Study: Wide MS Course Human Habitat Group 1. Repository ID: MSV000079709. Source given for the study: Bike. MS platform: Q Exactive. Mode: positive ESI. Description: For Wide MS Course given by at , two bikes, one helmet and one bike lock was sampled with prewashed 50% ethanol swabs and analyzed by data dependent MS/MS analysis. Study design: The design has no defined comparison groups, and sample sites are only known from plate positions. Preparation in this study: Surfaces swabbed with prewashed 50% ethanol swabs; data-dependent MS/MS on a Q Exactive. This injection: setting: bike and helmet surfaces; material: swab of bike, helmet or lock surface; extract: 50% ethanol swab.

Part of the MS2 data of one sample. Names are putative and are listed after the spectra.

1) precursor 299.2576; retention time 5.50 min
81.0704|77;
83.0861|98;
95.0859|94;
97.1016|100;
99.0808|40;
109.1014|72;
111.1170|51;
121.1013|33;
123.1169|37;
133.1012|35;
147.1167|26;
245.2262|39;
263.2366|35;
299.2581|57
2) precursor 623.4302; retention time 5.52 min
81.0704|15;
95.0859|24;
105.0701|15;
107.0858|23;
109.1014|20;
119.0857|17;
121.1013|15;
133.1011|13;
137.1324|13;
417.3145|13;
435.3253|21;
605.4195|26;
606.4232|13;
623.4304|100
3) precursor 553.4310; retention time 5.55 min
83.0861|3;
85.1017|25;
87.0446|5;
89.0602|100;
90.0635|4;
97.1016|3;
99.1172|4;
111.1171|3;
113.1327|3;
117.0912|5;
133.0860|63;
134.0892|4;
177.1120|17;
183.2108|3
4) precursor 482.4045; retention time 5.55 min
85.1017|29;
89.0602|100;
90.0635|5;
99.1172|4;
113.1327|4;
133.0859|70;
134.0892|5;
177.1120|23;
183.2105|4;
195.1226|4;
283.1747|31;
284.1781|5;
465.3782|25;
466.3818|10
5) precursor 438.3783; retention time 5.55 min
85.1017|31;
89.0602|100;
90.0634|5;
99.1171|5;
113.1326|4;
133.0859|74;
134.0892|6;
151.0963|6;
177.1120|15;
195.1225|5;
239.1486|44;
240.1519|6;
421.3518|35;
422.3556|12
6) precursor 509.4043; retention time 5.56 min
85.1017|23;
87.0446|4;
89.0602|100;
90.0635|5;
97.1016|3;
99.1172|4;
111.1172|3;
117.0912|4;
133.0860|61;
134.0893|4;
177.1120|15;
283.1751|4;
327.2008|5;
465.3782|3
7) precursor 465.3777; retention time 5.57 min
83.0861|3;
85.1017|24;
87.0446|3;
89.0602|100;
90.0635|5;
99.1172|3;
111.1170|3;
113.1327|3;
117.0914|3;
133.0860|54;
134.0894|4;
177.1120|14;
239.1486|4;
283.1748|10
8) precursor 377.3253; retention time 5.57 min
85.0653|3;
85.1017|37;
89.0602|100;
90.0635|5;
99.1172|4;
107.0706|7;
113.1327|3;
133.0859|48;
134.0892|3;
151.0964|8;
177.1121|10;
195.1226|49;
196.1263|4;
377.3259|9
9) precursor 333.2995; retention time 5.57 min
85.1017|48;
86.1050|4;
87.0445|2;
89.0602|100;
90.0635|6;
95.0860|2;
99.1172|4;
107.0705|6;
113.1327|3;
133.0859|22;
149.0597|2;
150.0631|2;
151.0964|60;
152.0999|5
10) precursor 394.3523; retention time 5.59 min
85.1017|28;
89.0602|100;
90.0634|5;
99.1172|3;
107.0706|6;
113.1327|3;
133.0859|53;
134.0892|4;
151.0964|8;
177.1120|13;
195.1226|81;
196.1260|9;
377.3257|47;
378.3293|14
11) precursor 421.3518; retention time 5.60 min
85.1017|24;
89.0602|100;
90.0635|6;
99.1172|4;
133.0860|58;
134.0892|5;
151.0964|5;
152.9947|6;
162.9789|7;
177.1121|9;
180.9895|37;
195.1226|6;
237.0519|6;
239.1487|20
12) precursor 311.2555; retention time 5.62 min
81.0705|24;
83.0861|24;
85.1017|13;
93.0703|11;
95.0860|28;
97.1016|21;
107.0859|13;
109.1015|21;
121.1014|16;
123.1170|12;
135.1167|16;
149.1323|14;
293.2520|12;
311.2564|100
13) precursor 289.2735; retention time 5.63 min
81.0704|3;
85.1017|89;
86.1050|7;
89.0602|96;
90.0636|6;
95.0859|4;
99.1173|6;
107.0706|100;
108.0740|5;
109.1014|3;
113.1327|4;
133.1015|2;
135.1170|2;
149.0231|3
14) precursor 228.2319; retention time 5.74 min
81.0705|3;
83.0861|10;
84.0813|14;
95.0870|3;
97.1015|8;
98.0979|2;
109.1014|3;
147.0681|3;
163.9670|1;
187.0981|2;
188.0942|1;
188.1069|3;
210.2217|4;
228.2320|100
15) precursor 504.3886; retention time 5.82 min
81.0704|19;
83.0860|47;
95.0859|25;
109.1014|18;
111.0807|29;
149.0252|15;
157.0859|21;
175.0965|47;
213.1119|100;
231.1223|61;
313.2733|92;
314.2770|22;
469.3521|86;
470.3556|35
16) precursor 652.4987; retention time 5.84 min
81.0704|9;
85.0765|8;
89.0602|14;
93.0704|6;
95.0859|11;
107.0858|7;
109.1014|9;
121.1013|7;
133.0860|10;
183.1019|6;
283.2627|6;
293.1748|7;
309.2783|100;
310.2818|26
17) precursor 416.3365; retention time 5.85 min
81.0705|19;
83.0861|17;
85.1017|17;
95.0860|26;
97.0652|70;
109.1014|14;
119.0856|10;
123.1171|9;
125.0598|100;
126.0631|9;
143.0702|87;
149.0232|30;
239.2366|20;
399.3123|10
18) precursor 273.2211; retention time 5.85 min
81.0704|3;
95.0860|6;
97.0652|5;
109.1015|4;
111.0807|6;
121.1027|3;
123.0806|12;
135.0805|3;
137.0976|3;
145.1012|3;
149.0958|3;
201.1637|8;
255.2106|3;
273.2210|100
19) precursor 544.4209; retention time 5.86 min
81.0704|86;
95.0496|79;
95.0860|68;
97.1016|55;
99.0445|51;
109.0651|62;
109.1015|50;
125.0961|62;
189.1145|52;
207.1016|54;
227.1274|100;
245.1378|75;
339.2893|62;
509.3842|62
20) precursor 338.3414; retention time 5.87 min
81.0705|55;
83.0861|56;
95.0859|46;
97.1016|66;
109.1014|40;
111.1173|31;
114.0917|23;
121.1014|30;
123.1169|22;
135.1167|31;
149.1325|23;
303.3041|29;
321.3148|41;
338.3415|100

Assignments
1 (299.2576): Ion formula C18H35O3+; adduct and structure open. (p = 1.00).
Peaks:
  299.2581 = precursor
  263.2366 = C18H31O+ (loss of 2 H2O)
  245.2262 = C18H29+ (loss of 3 H2O)
  147.1167 = C11H15+ (loss of C7H20O3)
  123.1169 = C9H15+ (loss of C9H20O3)
  111.1170 = C8H15+ (loss of C10H20O3)
  109.1014 = C8H13+ (loss of C10H22O3)
  99.0808 = C6H11O+
  97.1016 = C7H13+
  95.0859 = C7H11+
  83.0861 = C6H11+
  81.0704 = C6H9+
2 (623.4302): Ion formula C39H59O6+; adduct and structure open.
Peaks:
  623.4304 = precursor
  605.4195 = C39H57O5+ (loss of H2O)
  435.3253 = C30H43O2+ (loss of C9H16O4)
  417.3145 = C30H41O+
  137.1324 = C10H17+
  119.0857 = C9H11+
  109.1014 = C8H13+
  107.0858 = C8H11+
  105.0701 = C8H9+
  95.0859 = C7H11+
  81.0704 = C6H9+
3 (553.4310): Ion formula C29H61O9+; adduct and structure open. Likely class: Organooxygen compounds.
Peaks:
  177.1120 = C8H17O4+
  117.0912 = C6H13O2+
  99.1172 = C7H15+
  89.0602 = C4H9O2+
  87.0446 = C4H7O2+
  85.1017 = C6H13+
4 (482.4045): Likely formula C25H52O7 ([M+NH4]+, ion C25H56NO7+).
Peaks:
  465.3782 = C25H53O7+ (loss of NH3)
  283.1747 = C12H27O7+ (loss of C13H29N)
  99.1172 = C7H15+
  85.1017 = C6H13+
Ranked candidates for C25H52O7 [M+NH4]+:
  0.30 CCCCCCCCCCCCCOCCOCCOCCOCCOCCOCCO
  0.09 CC(C)CCCCCCCCCCOCCOCCOCCOCCOCCOCCO
  0.61 something else
5 (438.3783): Likely formula C23H48O6 ([M+NH4]+, ion C23H52NO6+).
Peaks:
  421.3518 = C23H49O6+ (loss of NH3)
  239.1486 = C10H23O6+ (loss of C13H29N)
  195.1225 = C8H19O5+
  151.0963 = C6H15O4+
  113.1326 = C8H17+
  99.1171 = C7H15+
  85.1017 = C6H13+
Ranked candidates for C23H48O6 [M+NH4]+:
  0.30 2-[2-[2-[2-(2-tridecoxyethoxy)ethoxy]ethoxy]ethoxy]ethanol, CCCCCCCCCCCCCOCCOCCOCCOCCOCCO
  0.70 something else
6 (509.4043): Likely formula C27H56O8 ([M+H]+, ion C27H57O8+). Likely class: Organooxygen compounds.
Peaks:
  327.2008 = C14H31O8+ (loss of C13H26)
  117.0912 = C6H13O2+
  85.1017 = C6H13+
Ranked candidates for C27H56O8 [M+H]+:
  0.13 CCCCCCCCCCCCCOCCOCCOCCOCCOCCOCCOCCO
  0.09 CC(C)CCCCCCCCCCOCCOCCOCCOCCOCCOCCOCCO
  0.78 something else
7 (465.3777): Likely formula C25H52O7 ([M+H]+, ion C25H53O7+). Likely class: Organooxygen compounds. (p = 0.99).
Peaks:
  283.1748 = C12H27O7+ (loss of C13H26)
  239.1486 = C10H23O6+
  85.1017 = C6H13+
Ranked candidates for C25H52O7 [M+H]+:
  0.30 CCCCCCCCCCCCCOCCOCCOCCOCCOCCOCCO
  0.05 CC(C)CCCCCCCCCCOCCOCCOCCOCCOCCOCCO
  0.65 something else
8 (377.3253): Ion formula C21H45O5+; adduct and structure open. (p = 1.00).
Peaks:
  377.3259 = precursor
  195.1226 = C8H19O5+ (loss of C13H26)
  151.0964 = C6H15O4+
  107.0706 = C4H11O3+
  85.1017 = C6H13+
9 (333.2995): Ion formula C19H41O4+; adduct and structure open. Likely class: Organooxygen compounds.
Peaks:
  151.0964 = C6H15O4+ (loss of C13H26)
  107.0705 = C4H11O3+
  99.1172 = C7H15+
  85.1017 = C6H13+
10 (394.3523): Likely formula C21H44O5 ([M+NH4]+, ion C21H48NO5+). (p = 0.97).
Peaks:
  377.3257 = C21H45O5+ (loss of NH3)
  195.1226 = C8H19O5+ (loss of C13H29N)
  151.0964 = C6H15O4+
  107.0706 = C4H11O3+
  85.1017 = C6H13+
Ranked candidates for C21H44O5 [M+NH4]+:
  0.30 2-[2-[2-(2-tridecoxyethoxy)ethoxy]ethoxy]ethanol, CCCCCCCCCCCCCOCCOCCOCCOCCO
  0.05 2-[2-[2-[2-(11-methyldodecoxy)ethoxy]ethoxy]ethoxy]ethanol, CC(C)CCCCCCCCCCOCCOCCOCCOCCO
  0.65 something else
11 (421.3518): Ion formula C23H49O6+; adduct and structure open. Likely class: Organooxygen compounds. (p = 1.00) Possibly an in-source product of 5.
Peaks:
  239.1487 = C10H23O6+ (loss of C13H26)
  195.1226 = C8H19O5+
  151.0964 = C6H15O4+
  85.1017 = C6H13+
12 (311.2555): Likely formula C17H36O3 ([M+Na]+, ion C17H36NaO3+). This ion alone may not settle the call. (p = 0.93).
Peaks:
  311.2564 = precursor
  149.1323 = C11H17+ (loss of C6H19NaO3)
  135.1167 = C10H15+ (loss of C7H21NaO3)
  123.1170 = C9H15+ (loss of C8H21NaO3)
  109.1015 = C8H13+
  107.0859 = C8H11+
  97.1016 = C7H13+
  95.0860 = C7H11+
  93.0703 = C7H9+
  85.1017 = C6H13+
  83.0861 = C6H11+
  81.0705 = C6H9+
13 (289.2735): Likely formula C17H36O3 ([M+H]+, ion C17H37O3+).
Peaks:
  107.0706 = C4H11O3+ (loss of C13H26)
  99.1173 = C7H15+ (loss of C10H22O3)
  85.1017 = C6H13+
Ranked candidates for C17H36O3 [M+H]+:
  0.10 2-(2-tridecoxyethoxy)ethanol, CCCCCCCCCCCCCOCCOCCO
  0.90 something else
14 (228.2319): Likely formula C14H29NO ([M+H]+, ion C14H30NO+). (p = 0.98).
Peaks:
  228.2320 = precursor
  210.2217 = C14H28N+ (loss of H2O)
  109.1014 = C8H13+ (loss of C6H17NO)
  97.1015 = C7H13+ (loss of C7H17NO)
  84.0813 = C5H10N+ (loss of C9H20O)
  83.0861 = C6H11+ (loss of C8H19NO)
  81.0705 = C6H9+ (loss of C8H21NO)
Ranked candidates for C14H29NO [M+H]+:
  0.19 N-tetradecylidenehydroxylamine, CCCCCCCCCCCCCC=NO
  0.81 something else
15 (504.3886): Likely formula C27H50O7 ([M+NH4]+, ion C27H54NO7+). Likely class: Glycerolipids. (p = 0.97).
Peaks:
  469.3521 = C27H49O6+ (loss of H2O + NH3)
  313.2733 = C19H37O3+ (loss of C8H17NO4)
  231.1223 = C11H19O5+
  213.1119 = C11H17O4+
  175.0965 = C8H15O4+
  157.0859 = C8H13O3+
  111.0807 = C7H11O+
  109.1014 = C8H13+
  95.0859 = C7H11+
  83.0860 = C6H11+
  81.0704 = C6H9+
16 (652.4987): Ion formula C34H70NO10+; adduct and structure open. This ion alone may not settle the call.
Peaks:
  309.2783 = C20H37O2+
  293.1748 = C17H25O4+
  283.2627 = C18H35O2+
  183.1019 = C10H15O3+
  109.1014 = C8H13+
  107.0858 = C8H11+
  95.0859 = C7H11+
  93.0704 = C7H9+
  81.0704 = C6H9+
17 (416.3365): Ion formula C23H46NO5+; adduct and structure open. Likely class: Fatty Acyls. (p = 1.00).
Peaks:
  399.3123 = C23H43O5+ (loss of NH3)
  239.2366 = C16H31O+ (loss of C7H15NO4)
  143.0702 = C7H11O3+
  125.0598 = C7H9O2+
  123.1171 = C9H15+
  119.0856 = C9H11+
  109.1014 = C8H13+
  97.0652 = C6H9O+
  95.0860 = C7H11+
  85.1017 = C6H13+
  83.0861 = C6H11+
  81.0705 = C6H9+
18 (273.2211): Likely formula C19H28O ([M+H]+, ion C19H29O+).
Peaks:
  273.2210 = precursor
  255.2106 = C19H27+ (loss of H2O)
  201.1637 = C15H21+ (loss of C4H8O)
  145.1012 = C11H13+ (loss of C8H16O)
  111.0807 = C7H11O+ (loss of C12H18)
  109.1015 = C8H13+ (loss of C11H16O)
  97.0652 = C6H9O+ (loss of C13H20)
  95.0860 = C7H11+ (loss of C12H18O)
  81.0704 = C6H9+ (loss of C13H20O)
19 (544.4209): Ion formula C30H58NO7+; adduct and structure open.
Peaks:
  509.3842 = C30H53O6+ (loss of H2O + NH3)
  339.2893 = C21H39O3+
  245.1378 = C12H21O5+
  227.1274 = C12H19O4+
  207.1016 = C12H15O3+
  189.1145 = C12H15NO+•
  109.1015 = C8H13+
  109.0651 = C7H9O+
  99.0445 = C5H7O2+
  97.1016 = C7H13+
  95.0860 = C7H11+
  95.0496 = C6H7O+
  81.0704 = C6H9+
20 (338.3414): Ion formula C22H44NO+; adduct and structure open. Likely class: Fatty Acyls. (p = 1.00).
Peaks:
  338.3415 = precursor
  321.3148 = C22H41O+ (loss of NH3)
  303.3041 = C22H39+ (loss of H2O + NH3)
  149.1325 = C11H17+ (loss of C11H27NO)
  135.1167 = C10H15+
  123.1169 = C9H15+
  114.0917 = C6H12NO+
  111.1173 = C8H15+
  109.1014 = C8H13+
  97.1016 = C7H13+
  95.0859 = C7H11+
  83.0861 = C6H11+
  81.0705 = C6H9+
